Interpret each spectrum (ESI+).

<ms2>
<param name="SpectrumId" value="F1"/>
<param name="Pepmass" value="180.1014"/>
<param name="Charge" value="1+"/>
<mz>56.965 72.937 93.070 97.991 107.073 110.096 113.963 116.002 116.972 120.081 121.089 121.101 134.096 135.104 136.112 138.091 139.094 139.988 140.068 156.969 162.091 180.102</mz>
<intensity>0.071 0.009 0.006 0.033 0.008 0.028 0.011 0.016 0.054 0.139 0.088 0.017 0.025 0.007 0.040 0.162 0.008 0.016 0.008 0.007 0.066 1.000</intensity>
<ion>"" "" "" "" "" "C7H12N+ loss of C3H2O2" "" "" "" "C8H10N+ loss of C2H4O2" "C8H11N+•" "C9H13+ loss of CHNO2" "C9H12N+ loss of CH2O2" "" "C9H14N+ loss of CO2" "C8H12NO+ loss of C2H2O" "" "" "" "" "C10H12NO+ loss of H2O" "C10H14NO2+ (precursor)"</ion>
</ms2>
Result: Ion formula C10H14NO2+; adduct and structure open. RT 309 s.

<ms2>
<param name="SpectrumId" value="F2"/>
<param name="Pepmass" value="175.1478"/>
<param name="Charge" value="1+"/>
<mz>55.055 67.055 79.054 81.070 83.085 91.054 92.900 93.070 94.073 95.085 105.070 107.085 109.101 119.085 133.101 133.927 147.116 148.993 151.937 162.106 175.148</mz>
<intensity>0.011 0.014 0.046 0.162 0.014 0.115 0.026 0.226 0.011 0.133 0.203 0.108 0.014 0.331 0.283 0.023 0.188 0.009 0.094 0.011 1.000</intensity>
<ion>"" "C5H7+ loss of C8H12" "C6H7+ loss of C7H12" "C6H9+ loss of C7H10" "C6H11+ loss of C7H8" "C7H7+ loss of C6H12" "" "C7H9+ loss of C6H10" "" "C7H11+ loss of C6H8" "C8H9+ loss of C5H10" "C8H11+ loss of C5H8" "C8H13+ loss of C5H6" "C9H11+ loss of C4H8" "C10H13+ loss of C3H6" "" "C11H15+ loss of C2H4" "" "" "" "C13H19+ (precursor)"</ion>
</ms2>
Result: Ion formula C13H19+; adduct and structure open. RT 309 s.

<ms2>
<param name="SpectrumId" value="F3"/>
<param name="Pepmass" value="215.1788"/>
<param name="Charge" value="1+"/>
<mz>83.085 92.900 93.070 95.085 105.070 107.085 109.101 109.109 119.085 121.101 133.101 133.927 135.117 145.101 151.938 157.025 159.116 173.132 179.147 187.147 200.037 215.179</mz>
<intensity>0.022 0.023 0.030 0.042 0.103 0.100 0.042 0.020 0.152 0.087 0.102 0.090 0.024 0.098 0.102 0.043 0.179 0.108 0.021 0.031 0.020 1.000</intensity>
<ion>"C6H11+ loss of C10H12" "" "C7H9+ loss of C9H14" "C7H11+ loss of C9H12" "C8H9+ loss of C8H14" "C8H11+ loss of C8H12" "C8H13+ loss of C8H10" "" "C9H11+ loss of C7H12" "C9H13+ loss of C7H10" "C10H13+ loss of C6H10" "" "C10H15+ loss of C6H8" "C11H13+ loss of C5H10" "" "" "C12H15+ loss of C4H8" "C13H17+ loss of C3H6" "" "C14H19+ loss of C2H4" "" "C16H23+ (precursor)"</ion>
</ms2>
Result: Ion formula C16H23+; adduct and structure open. RT 313 s.

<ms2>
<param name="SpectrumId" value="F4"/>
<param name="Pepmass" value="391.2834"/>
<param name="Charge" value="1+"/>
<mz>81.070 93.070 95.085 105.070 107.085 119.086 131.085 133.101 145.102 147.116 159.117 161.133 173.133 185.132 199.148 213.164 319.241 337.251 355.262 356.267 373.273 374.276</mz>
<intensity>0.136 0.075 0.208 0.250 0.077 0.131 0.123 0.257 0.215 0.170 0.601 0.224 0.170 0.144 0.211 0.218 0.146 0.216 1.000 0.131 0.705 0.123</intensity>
<ion>"C6H9+" "C7H9+" "C7H11+" "C8H9+" "C8H11+" "C9H11+" "C10H11+" "C10H13+" "C11H13+" "C11H15+" "C12H15+" "C12H17+" "C13H17+" "C14H17+" "C15H19+ loss of C9H20O4" "C16H21+ loss of C8H18O4" "C24H31+ loss of H8O4" "C24H33O+ loss of 3 H2O" "C24H35O2+ loss of 2 H2O" "" "C24H37O3+ loss of H2O" ""</ion>
</ms2>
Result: C24H39O4+; most likely C24H38O4 as [M+H]+. No structure assigned. Likely class: Steroids and steroid derivatives. RT 314 s.
Ranked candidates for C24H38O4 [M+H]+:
0.09 CC(CCC(=O)O)C1CCC2C3CC(=O)C4CC(O)CCC4(C)C3CCC12C
0.05 3beta,7beta-Dihydroxychol-5-en-24-oic Acid, CC(CCC(=O)O)C1CCC2C3C(O)C=C4CC(O)CCC4(C)C3CCC12C
0.86 other

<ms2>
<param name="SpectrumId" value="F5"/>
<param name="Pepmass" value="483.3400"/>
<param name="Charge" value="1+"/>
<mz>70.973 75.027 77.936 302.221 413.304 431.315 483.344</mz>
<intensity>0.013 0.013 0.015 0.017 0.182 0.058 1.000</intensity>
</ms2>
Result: Unknown. RT 314 s.

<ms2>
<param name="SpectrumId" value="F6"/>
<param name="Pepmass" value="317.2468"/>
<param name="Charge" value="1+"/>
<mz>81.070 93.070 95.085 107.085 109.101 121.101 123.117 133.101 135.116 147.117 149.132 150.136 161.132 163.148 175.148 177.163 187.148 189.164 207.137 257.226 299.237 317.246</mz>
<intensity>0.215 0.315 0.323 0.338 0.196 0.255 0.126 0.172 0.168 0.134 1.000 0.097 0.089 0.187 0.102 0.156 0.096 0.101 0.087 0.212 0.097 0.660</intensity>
<ion>"C6H9+" "C7H9+" "C7H11+" "C8H11+" "C8H13+" "C9H13+ loss of C12H20O2" "C9H15+ loss of C12H18O2" "C10H13+ loss of C11H20O2" "C10H15+ loss of C11H18O2" "C11H15+ loss of C10H18O2" "C11H17+ loss of C10H16O2" "" "C12H17+ loss of C9H16O2" "C12H19+ loss of C9H14O2" "C13H19+ loss of C8H14O2" "C13H21+ loss of C8H12O2" "C14H19+ loss of C7H14O2" "C14H21+ loss of C7H12O2" "C13H19O2+ loss of C8H14" "C19H29+ loss of C2H4O2" "C21H31O+ loss of H2O" "C21H33O2+ (precursor)"</ion>
</ms2>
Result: Ion formula C21H33O2+; adduct and structure open. RT 318 s.

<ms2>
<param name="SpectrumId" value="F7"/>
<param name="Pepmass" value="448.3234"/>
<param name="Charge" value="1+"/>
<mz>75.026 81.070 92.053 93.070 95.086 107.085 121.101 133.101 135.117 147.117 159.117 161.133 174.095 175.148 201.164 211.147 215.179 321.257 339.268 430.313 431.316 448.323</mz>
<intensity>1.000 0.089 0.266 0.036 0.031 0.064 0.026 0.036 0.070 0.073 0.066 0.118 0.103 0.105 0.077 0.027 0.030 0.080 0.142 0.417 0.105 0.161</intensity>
<ion>"C3H7S+" "C6H9+" "C3H10NS+" "C7H9+" "C7H11+" "C8H11+" "C9H13+" "C10H13+" "C10H15+" "C11H15+" "C12H15+" "C12H17+" "C8H16NOS+" "C13H19+" "C15H21+" "" "C16H23+" "C24H33+ loss of C3H13NO2S" "C24H35O+ loss of C3H11NOS" "C27H44NOS+ loss of H2O" "" "C27H46NO2S+ (precursor)"</ion>
</ms2>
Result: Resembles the [M+H-H2O]+ spectrum of Met-HDCA (CSCCC(NC(=O)CCC(C)C1CCC2C3CC(O)C4CC(O)CCC4(C)C3CCC12C)C(=O)O, m/z 506.3299); the precursor differs by -C2H2O2. 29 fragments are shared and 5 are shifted. Ion formula C27H46NO2S+. The link is tentative. RT 318 s.

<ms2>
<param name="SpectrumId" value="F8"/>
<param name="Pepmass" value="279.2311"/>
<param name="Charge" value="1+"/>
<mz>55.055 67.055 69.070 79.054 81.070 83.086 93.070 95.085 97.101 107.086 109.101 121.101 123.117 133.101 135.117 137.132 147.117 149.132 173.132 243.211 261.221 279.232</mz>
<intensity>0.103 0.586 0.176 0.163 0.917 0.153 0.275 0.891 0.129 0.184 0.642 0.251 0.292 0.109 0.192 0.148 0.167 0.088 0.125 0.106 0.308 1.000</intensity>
<ion>"C4H7+" "C5H7+" "C5H9+" "C6H7+" "C6H9+ loss of C12H22O2" "C6H11+ loss of C12H20O2" "C7H9+ loss of C11H22O2" "C7H11+ loss of C11H20O2" "C7H13+ loss of C11H18O2" "C8H11+ loss of C10H20O2" "C8H13+ loss of C10H18O2" "C9H13+ loss of C9H18O2" "C9H15+ loss of C9H16O2" "C10H13+ loss of C8H18O2" "C10H15+ loss of C8H16O2" "C10H17+ loss of C8H14O2" "C11H15+ loss of C7H16O2" "C11H17+ loss of C7H14O2" "" "C18H27+ loss of 2 H2O" "C18H29O+ loss of H2O" "C18H31O2+ (precursor)"</ion>
</ms2>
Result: Ion formula C18H31O2+; adduct and structure open. Likely class: Fatty Acyls. RT 320 s.

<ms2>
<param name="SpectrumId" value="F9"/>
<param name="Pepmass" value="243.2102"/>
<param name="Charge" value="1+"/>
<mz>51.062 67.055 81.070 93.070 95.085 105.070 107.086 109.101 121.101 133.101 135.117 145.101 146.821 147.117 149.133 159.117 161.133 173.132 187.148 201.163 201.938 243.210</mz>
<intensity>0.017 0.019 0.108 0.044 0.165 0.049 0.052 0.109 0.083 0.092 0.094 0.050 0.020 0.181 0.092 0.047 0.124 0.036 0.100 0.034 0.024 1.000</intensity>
<ion>"" "C5H7+ loss of C13H20" "C6H9+ loss of C12H18" "C7H9+ loss of C11H18" "C7H11+ loss of C11H16" "C8H9+ loss of C10H18" "C8H11+ loss of C10H16" "C8H13+ loss of C10H14" "C9H13+ loss of C9H14" "C10H13+ loss of C8H14" "C10H15+ loss of C8H12" "C11H13+ loss of C7H14" "" "C11H15+ loss of C7H12" "C11H17+ loss of C7H10" "C12H15+ loss of C6H12" "C12H17+ loss of C6H10" "C13H17+ loss of C5H10" "C14H19+ loss of C4H8" "C15H21+ loss of C3H6" "" "C18H27+ (precursor)"</ion>
</ms2>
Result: Ion formula C18H27+; adduct and structure open. RT 320 s.

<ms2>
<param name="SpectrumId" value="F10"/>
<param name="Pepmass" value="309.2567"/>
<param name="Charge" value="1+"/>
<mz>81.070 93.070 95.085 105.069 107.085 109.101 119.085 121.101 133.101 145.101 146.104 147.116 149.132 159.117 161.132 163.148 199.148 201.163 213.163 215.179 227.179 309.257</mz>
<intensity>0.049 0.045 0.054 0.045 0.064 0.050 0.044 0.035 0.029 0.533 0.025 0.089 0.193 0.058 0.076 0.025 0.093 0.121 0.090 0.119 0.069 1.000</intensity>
<ion>"C6H9+" "C7H9+" "C7H11+" "C8H9+" "C8H11+" "C8H13+" "C9H11+ loss of C14H22" "C9H13+ loss of C14H20" "C10H13+ loss of C13H20" "C11H13+ loss of C12H20" "" "C11H15+ loss of C12H18" "C11H17+ loss of C12H16" "C12H15+ loss of C11H18" "C12H17+ loss of C11H16" "C12H19+ loss of C11H14" "C15H19+ loss of C8H14" "C15H21+ loss of C8H12" "C16H21+ loss of C7H12" "C16H23+ loss of C7H10" "C17H23+ loss of C6H10" "C23H33+ (precursor)"</ion>
</ms2>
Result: Ion formula C23H33+; adduct and structure open. Possibly formed in the source. RT 324 s.

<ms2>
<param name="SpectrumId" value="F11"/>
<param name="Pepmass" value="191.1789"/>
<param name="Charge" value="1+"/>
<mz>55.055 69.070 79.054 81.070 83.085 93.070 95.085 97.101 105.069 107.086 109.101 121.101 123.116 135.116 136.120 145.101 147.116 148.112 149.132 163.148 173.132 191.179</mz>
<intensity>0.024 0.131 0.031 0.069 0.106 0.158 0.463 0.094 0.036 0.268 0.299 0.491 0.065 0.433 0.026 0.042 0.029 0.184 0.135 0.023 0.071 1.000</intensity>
<ion>"C4H7+ loss of C10H16" "C5H9+ loss of C9H14" "C6H7+ loss of C8H16" "C6H9+ loss of C8H14" "C6H11+ loss of C8H12" "C7H9+ loss of C7H14" "C7H11+ loss of C7H12" "C7H13+ loss of C7H10" "C8H9+ loss of C6H14" "C8H11+ loss of C6H12" "C8H13+ loss of C6H10" "C9H13+ loss of C5H10" "C9H15+ loss of C5H8" "C10H15+ loss of C4H8" "" "" "C11H15+ loss of C3H8" "" "C11H17+ loss of C3H6" "C12H19+ loss of C2H4" "" "C14H23+ (precursor)"</ion>
</ms2>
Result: Ion formula C14H23+; adduct and structure open. RT 326 s.

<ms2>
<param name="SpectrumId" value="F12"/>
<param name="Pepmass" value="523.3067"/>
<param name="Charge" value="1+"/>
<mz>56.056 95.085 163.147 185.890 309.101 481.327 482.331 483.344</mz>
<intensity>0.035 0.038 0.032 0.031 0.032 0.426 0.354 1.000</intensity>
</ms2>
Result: Unassigned. RT 327 s.

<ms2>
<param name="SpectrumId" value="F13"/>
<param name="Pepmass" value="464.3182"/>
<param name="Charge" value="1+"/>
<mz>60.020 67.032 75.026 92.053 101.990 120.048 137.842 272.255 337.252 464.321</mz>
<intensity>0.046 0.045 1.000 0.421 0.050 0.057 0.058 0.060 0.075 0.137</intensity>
<ion>"" "" "C3H7S+" "C3H10NS+" "" "C4H10NOS+" "" "" "C24H33O+ loss of C3H13NO2S" "C27H46NO3S+ (precursor)"</ion>
</ms2>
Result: C27H46NO3S+; most likely C27H45NO3S as [M+H]+. No structure assigned. Likely class: Steroids and steroid derivatives. RT 327 s.
Ranked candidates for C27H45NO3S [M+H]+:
0.15 CSCCNC(=O)CCC(C)C1CCC2C3C(=O)CC4CC(O)CCC4(C)C3CCC12C (in silico)
0.85 other

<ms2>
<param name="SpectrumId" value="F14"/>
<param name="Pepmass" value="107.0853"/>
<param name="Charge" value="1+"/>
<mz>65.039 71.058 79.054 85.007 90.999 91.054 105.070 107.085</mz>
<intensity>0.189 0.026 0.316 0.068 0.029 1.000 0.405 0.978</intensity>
<ion>"C5H5+ loss of C3H6" "" "C6H7+ loss of C2H4" "" "" "C7H7+ loss of CH4" "" "C8H11+ (precursor)"</ion>
</ms2>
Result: Ion formula C8H11+; adduct and structure open. RT 334 s.

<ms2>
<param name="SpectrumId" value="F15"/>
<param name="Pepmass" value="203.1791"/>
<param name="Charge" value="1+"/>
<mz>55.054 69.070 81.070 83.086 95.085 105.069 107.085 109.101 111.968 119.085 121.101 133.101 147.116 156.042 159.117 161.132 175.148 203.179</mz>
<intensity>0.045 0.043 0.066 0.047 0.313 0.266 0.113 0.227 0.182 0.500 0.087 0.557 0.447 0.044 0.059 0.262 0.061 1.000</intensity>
<ion>"C4H7+ loss of C11H16" "C5H9+ loss of C10H14" "C6H9+ loss of C9H14" "C6H11+ loss of C9H12" "C7H11+ loss of C8H12" "C8H9+ loss of C7H14" "C8H11+ loss of C7H12" "C8H13+ loss of C7H10" "" "C9H11+ loss of C6H12" "C9H13+ loss of C6H10" "C10H13+ loss of C5H10" "C11H15+ loss of C4H8" "" "C12H15+ loss of C3H8" "C12H17+ loss of C3H6" "C13H19+ loss of C2H4" "C15H23+ (precursor)"</ion>
</ms2>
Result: Ion formula C15H23+; adduct and structure open. RT 336 s.

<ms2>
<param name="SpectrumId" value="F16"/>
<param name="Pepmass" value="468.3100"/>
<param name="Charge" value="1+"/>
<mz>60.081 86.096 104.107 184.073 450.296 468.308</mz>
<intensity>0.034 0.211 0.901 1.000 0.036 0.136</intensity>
<ion>"" "C5H12N+" "C5H14NO+" "C5H15NO4P+" "" "C22H47NO7P+ (precursor)"</ion>
</ms2>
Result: Ion formula C22H47NO7P+; adduct and structure open. Likely class: Glycerophospholipids. RT 339 s.

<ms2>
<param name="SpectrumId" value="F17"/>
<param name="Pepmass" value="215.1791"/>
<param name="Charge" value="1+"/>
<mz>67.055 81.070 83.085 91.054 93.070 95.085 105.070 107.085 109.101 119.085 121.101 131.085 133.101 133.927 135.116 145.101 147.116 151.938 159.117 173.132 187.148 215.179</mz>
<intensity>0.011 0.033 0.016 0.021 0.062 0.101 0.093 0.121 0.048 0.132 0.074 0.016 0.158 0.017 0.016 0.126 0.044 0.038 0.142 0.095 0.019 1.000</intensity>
<ion>"C5H7+ loss of C11H16" "C6H9+ loss of C10H14" "C6H11+ loss of C10H12" "C7H7+ loss of C9H16" "C7H9+ loss of C9H14" "C7H11+ loss of C9H12" "C8H9+ loss of C8H14" "C8H11+ loss of C8H12" "C8H13+ loss of C8H10" "C9H11+ loss of C7H12" "C9H13+ loss of C7H10" "C10H11+ loss of C6H12" "C10H13+ loss of C6H10" "" "C10H15+ loss of C6H8" "C11H13+ loss of C5H10" "C11H15+ loss of C5H8" "" "C12H15+ loss of C4H8" "C13H17+ loss of C3H6" "C14H19+ loss of C2H4" "C16H23+ (precursor)"</ion>
</ms2>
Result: Ion formula C16H23+; adduct and structure open. RT 343 s.

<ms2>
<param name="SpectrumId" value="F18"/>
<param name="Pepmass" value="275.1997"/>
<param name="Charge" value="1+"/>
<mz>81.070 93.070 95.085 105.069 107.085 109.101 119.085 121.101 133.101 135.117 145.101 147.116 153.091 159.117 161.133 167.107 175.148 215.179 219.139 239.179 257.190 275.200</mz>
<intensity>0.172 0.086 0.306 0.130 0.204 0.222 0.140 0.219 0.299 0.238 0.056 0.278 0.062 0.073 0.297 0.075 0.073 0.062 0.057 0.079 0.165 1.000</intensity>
<ion>"C6H9+ loss of C12H18O2" "C7H9+ loss of C11H18O2" "C7H11+ loss of C11H16O2" "C8H9+ loss of C10H18O2" "C8H11+ loss of C10H16O2" "C8H13+ loss of C10H14O2" "C9H11+ loss of C9H16O2" "C9H13+ loss of C9H14O2" "C10H13+ loss of C8H14O2" "C10H15+ loss of C8H12O2" "C11H13+ loss of C7H14O2" "C11H15+ loss of C7H12O2" "C9H13O2+ loss of C9H14" "C12H15+ loss of C6H12O2" "C12H17+ loss of C6H10O2" "C10H15O2+ loss of C8H12" "C13H19+ loss of C5H8O2" "C16H23+ loss of C2H4O2" "C14H19O2+ loss of C4H8" "C18H23+ loss of 2 H2O" "C18H25O+ loss of H2O" "C18H27O2+ (precursor)"</ion>
</ms2>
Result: Ion formula C18H27O2+; adduct and structure open. Likely class: Fatty Acyls. RT 344 s.

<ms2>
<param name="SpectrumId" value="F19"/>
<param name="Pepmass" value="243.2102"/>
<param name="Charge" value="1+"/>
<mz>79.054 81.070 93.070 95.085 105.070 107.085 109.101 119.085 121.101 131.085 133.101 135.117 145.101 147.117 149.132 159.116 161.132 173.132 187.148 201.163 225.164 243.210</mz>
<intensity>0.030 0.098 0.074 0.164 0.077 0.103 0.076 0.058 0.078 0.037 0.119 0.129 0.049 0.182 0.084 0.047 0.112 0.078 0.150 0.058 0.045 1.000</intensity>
<ion>"C6H7+ loss of C12H20" "C6H9+ loss of C12H18" "C7H9+ loss of C11H18" "C7H11+ loss of C11H16" "C8H9+ loss of C10H18" "C8H11+ loss of C10H16" "C8H13+ loss of C10H14" "C9H11+ loss of C9H16" "C9H13+ loss of C9H14" "C10H11+ loss of C8H16" "C10H13+ loss of C8H14" "C10H15+ loss of C8H12" "C11H13+ loss of C7H14" "C11H15+ loss of C7H12" "C11H17+ loss of C7H10" "C12H15+ loss of C6H12" "C12H17+ loss of C6H10" "C13H17+ loss of C5H10" "C14H19+ loss of C4H8" "C15H21+ loss of C3H6" "" "C18H27+ (precursor)"</ion>
</ms2>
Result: Ion formula C18H27+; adduct and structure open. RT 344 s.

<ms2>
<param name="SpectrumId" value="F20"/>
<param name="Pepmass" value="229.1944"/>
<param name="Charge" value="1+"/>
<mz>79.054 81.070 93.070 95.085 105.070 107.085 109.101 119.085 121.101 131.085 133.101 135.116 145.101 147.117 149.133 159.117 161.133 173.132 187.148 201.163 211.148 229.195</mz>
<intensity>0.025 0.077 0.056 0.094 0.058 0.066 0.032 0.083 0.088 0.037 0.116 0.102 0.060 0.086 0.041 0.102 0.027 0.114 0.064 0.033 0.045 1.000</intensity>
<ion>"C6H7+ loss of C11H18" "C6H9+ loss of C11H16" "C7H9+ loss of C10H16" "C7H11+ loss of C10H14" "C8H9+ loss of C9H16" "C8H11+ loss of C9H14" "C8H13+ loss of C9H12" "C9H11+ loss of C8H14" "C9H13+ loss of C8H12" "C10H11+ loss of C7H14" "C10H13+ loss of C7H12" "C10H15+ loss of C7H10" "C11H13+ loss of C6H12" "C11H15+ loss of C6H10" "C11H17+ loss of C6H8" "C12H15+ loss of C5H10" "C12H17+ loss of C5H8" "C13H17+ loss of C4H8" "C14H19+ loss of C3H6" "C15H21+ loss of C2H4" "" "C17H25+ (precursor)"</ion>
</ms2>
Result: Ion formula C17H25+; adduct and structure open. RT 345 s.

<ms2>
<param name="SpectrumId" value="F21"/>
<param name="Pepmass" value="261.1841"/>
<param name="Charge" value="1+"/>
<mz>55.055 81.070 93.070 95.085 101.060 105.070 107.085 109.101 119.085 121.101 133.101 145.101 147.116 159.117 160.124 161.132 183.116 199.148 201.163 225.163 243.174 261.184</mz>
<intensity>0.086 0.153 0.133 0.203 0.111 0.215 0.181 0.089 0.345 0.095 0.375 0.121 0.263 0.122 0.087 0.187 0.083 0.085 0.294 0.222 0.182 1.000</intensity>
<ion>"C4H7+" "C6H9+ loss of C11H16O2" "C7H9+ loss of C10H16O2" "C7H11+ loss of C10H14O2" "C5H9O2+ loss of C12H16" "C8H9+ loss of C9H16O2" "C8H11+ loss of C9H14O2" "C8H13+ loss of C9H12O2" "C9H11+ loss of C8H14O2" "C9H13+ loss of C8H12O2" "C10H13+ loss of C7H12O2" "C11H13+ loss of C6H12O2" "C11H15+ loss of C6H10O2" "C12H15+ loss of C5H10O2" "C12H16+•" "C12H17+ loss of C5H8O2" "C14H15+ loss of C3H10O2" "C15H19+ loss of C2H6O2" "C15H21+ loss of C2H4O2" "C17H21+ loss of 2 H2O" "C17H23O+ loss of H2O" "C17H25O2+ (precursor)"</ion>
</ms2>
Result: Ion formula C17H25O2+; adduct and structure open. Possibly formed in the source. RT 345 s.

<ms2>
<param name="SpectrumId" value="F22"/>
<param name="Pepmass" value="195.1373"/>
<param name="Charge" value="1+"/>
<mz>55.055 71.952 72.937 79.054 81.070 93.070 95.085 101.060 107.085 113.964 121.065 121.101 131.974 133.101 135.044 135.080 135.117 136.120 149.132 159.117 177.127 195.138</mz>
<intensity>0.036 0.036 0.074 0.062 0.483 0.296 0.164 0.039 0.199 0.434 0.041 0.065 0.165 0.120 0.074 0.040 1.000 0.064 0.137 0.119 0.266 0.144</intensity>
<ion>"" "" "" "C6H7+ loss of C6H12O2" "C6H9+ loss of C6H10O2" "C7H9+ loss of C5H10O2" "C7H11+ loss of C5H8O2" "" "C8H11+ loss of C4H8O2" "" "C8H9O+ loss of C4H10O" "C9H13+ loss of C3H6O2" "" "C10H13+ loss of C2H6O2" "" "C9H11O+ loss of C3H8O" "C10H15+ loss of C2H4O2" "" "C11H17+ loss of CH2O2" "C12H15+ loss of 2 H2O" "C12H17O+ loss of H2O" "C12H19O2+ (precursor)"</ion>
</ms2>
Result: C12H19O2+; most likely C12H18O2 as [M+H]+. No structure assigned. Likely class: Lactones. RT 345 s.

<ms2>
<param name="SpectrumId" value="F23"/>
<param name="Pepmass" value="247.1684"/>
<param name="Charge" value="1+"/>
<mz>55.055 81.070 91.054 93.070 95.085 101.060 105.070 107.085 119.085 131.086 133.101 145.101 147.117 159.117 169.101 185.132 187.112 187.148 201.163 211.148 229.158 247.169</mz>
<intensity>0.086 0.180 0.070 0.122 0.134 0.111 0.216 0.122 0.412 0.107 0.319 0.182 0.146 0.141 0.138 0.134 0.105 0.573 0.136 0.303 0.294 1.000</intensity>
<ion>"C4H7+ loss of C12H16O2" "C6H9+ loss of C10H14O2" "C7H7+ loss of C9H16O2" "C7H9+ loss of C9H14O2" "C7H11+ loss of C9H12O2" "C5H9O2+ loss of C11H14" "C8H9+ loss of C8H14O2" "C8H11+ loss of C8H12O2" "C9H11+ loss of C7H12O2" "C10H11+ loss of C6H12O2" "C10H13+ loss of C6H10O2" "C11H13+ loss of C5H10O2" "C11H15+ loss of C5H8O2" "C12H15+ loss of C4H8O2" "C13H13+ loss of C3H10O2" "C14H17+ loss of C2H6O2" "C13H15O+ loss of C3H8O" "C14H19+ loss of C2H4O2" "C15H21+ loss of CH2O2" "C16H19+ loss of 2 H2O" "C16H21O+ loss of H2O" "C16H23O2+ (precursor)"</ion>
</ms2>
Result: Ion formula C16H23O2+; adduct and structure open. Possibly formed in the source. RT 346 s.

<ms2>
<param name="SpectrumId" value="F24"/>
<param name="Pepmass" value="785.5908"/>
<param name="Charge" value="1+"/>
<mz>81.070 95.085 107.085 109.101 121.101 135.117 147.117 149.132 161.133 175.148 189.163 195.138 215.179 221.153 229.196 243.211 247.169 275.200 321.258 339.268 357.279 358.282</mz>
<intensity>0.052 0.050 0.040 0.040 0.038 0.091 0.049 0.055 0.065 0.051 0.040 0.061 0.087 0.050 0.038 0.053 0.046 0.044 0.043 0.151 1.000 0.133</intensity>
<ion>"C6H9+" "C7H11+" "" "C8H13+" "" "C10H15+" "C11H15+" "C11H17+" "C12H17+" "C13H19+" "" "C12H19O2+" "C16H23+" "C14H21O2+" "" "C18H27+" "C16H23O2+" "C18H27O2+" "C24H33+" "C24H35O+" "C24H37O2+" ""</ion>
</ms2>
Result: Ion formula C48H81O8+; adduct and structure open. Likely class: Steroids and steroid derivatives. RT 346 s.
Ranked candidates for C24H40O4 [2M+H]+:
0.30 Deoxycholic acid, CC(CCC(=O)O)C1CCC2C3CCC4CC(O)CCC4(C)C3CC(O)C12C
0.14 ChenoDeoxyCholic acid, CC(CCC(=O)O)C1CCC2C3C(O)CC4CC(O)CCC4(C)C3CCC12C
0.07 Hyodeoxycholic acid, CC(CCC(=O)O)C1CCC2C3CC(O)C4CC(O)CCC4(C)C3CCC12C
0.04 1beta,3alpha-Dihydroxy-5beta-cholan-24-oic Acid, CC(CCC(=O)O)C1CCC2C3CCC4CC(O)CC(O)C4(C)C3CCC12C
0.04 CC(CCC(=O)O)C1CCC2C3CCC4CC(O)CCC4(C)C3C(O)CC12C
0.41 other

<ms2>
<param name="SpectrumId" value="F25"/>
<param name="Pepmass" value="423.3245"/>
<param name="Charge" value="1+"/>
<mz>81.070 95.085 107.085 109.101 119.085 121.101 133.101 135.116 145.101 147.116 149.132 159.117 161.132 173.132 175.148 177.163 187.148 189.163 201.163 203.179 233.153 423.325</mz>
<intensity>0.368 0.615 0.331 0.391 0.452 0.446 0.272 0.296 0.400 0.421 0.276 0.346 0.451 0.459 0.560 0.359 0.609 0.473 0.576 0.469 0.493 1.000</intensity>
<ion>"C6H9+" "C7H11+" "C8H11+" "C8H13+" "C9H11+" "C9H13+" "C10H13+" "C10H15+" "C11H13+" "C11H15+" "C11H17+" "C12H15+" "C12H17+" "C13H17+" "C13H19+" "C13H21+" "C14H19+" "C14H21+" "C15H21+" "C15H23+" "C15H21O2+ loss of C14H22" "C29H43O2+ (precursor)"</ion>
</ms2>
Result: Ion formula C29H43O2+; adduct and structure open. RT 347 s.

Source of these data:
Species: Rattus
Acquired on: Q Exactive
Preparation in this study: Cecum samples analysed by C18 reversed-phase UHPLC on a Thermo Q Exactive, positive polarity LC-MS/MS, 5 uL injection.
Material: cecum
Method: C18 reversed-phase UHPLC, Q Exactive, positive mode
Project: SEED - Rat Cecum
Keywords: SEED, CMI, rat, cecum
